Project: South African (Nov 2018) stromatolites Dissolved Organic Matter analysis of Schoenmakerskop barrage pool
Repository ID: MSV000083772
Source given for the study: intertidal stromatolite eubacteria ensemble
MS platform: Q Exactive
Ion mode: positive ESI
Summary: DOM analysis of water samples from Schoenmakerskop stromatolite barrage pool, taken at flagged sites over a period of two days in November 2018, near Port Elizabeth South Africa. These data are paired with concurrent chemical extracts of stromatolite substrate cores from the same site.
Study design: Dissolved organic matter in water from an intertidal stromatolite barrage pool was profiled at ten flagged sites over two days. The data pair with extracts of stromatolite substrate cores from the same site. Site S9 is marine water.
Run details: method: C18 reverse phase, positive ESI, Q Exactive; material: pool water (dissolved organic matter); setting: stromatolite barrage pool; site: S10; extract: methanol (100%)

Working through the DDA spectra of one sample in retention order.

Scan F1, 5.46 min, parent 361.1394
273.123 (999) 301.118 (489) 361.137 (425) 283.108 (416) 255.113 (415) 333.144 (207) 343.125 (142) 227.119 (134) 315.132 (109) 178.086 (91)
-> Likely formula C18H20N2O6 ([M+H]+, ion C18H21N2O6+). (p = 0.96).
Candidates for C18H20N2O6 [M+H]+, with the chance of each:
- CC1=C(CCC(=O)O)C(=Cc2[nH]c(C=O)c(C)c2CCC(=O)O)NC1=O (in silico): 0.09
- Cc1c(-c2[nH]c(C=O)c(CCC(=O)O)c2C)[nH]c(C=O)c1CCC(=O)O (in silico): 0.03
- Cc1c(C=O)[nH]c(-c2[nH]c(C=O)c(C)c2CCC(=O)O)c1CCC(=O)O (in silico): 0.03
- not listed: 0.85
Peak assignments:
- 178.086: C10H12NO2+
- 227.119: C14H15N2O+
- 255.113: C15H15N2O2+
- 273.123: C15H17N2O3+ (loss of C3H4O3)
- 283.108: C16H15N2O3+ (loss of C2H6O3)
- 301.118: C16H17N2O4+ (loss of C2H4O2)
- 333.144: C17H21N2O5+ (loss of CO)
- 361.137: precursor

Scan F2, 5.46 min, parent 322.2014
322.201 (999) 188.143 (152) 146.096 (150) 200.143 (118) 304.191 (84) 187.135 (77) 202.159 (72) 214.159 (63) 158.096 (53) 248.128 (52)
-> Ion formula C18H28NO4+; adduct and structure open. (p = 0.99).
Peak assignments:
- 146.096: C10H12N+
- 158.096: C11H12N+
- 187.135: C13H17N+•
- 188.143: C13H18N+
- 200.143: C14H18N+
- 202.159: C14H20N+
- 214.159: C15H20N+
- 248.128: C14H18NO3+ (loss of C4H10O)
- 304.191: C18H26NO3+ (loss of H2O)
- 322.201: precursor

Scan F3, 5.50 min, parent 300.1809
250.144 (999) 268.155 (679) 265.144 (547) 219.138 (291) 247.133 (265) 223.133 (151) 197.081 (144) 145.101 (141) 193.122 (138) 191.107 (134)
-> Ion formula C15H26NO5+; adduct and structure open. (p = 1.00).
Peak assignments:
- 145.101: C11H13+
- 191.107: C12H15O2+
- 193.122: C12H17O2+
- 197.081: C10H13O4+
- 219.138: C14H19O2+ (loss of CH7NO3)
- 223.133: C13H19O3+ (loss of C2H7NO2)
- 247.133: C15H19O3+ (loss of 2 H2O + NH3)
- 250.144: C14H20NO3+ (loss of CH6O2)
- 265.144: C15H21O4+ (loss of H2O + NH3)
- 268.155: C14H22NO4+ (loss of CH4O)

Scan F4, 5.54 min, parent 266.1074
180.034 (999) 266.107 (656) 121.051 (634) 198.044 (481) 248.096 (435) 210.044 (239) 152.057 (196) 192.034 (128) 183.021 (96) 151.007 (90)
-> Likely formula C11H15N5OS ([M+H]+, ion C11H16N5OS+). Likely class: Imidazopyrimidines. (p = 0.95).
Candidates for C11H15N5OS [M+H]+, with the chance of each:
- CC(C)=CCNc1nc(S(C)=O)nc2nc[nH]c12 (in silico): 0.21
- not listed: 0.79
Peak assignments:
- 121.051: C5H5N4+
- 151.007: C5H3N4S+
- 152.057: C5H6N5O+
- 180.034: C6H6N5S+ (loss of C5H10O)
- 192.034: C7H6N5S+ (loss of C4H10O)
- 198.044: C6H8N5OS+ (loss of C5H8)
- 210.044: C7H8N5OS+ (loss of C4H8)
- 248.096: C11H14N5S+ (loss of H2O)
- 266.107: precursor

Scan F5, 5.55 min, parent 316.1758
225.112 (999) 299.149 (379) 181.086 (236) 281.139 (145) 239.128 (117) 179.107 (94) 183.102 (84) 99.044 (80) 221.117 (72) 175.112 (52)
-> Likely formula C15H22O6 ([M+NH4]+, ion C15H26NO6+). (p = 0.99).
Peak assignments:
- 99.044: C5H7O2+
- 175.112: C12H15O+
- 179.107: C11H15O2+
- 181.086: C10H13O3+
- 183.102: C10H15O3+
- 221.117: C13H17O3+ (loss of C2H9NO3)
- 225.112: C12H17O4+ (loss of C3H9NO2)
- 239.128: C13H19O4+ (loss of C2H7NO2)
- 281.139: C15H21O5+ (loss of H2O + NH3)
- 299.149: C15H23O6+ (loss of NH3)
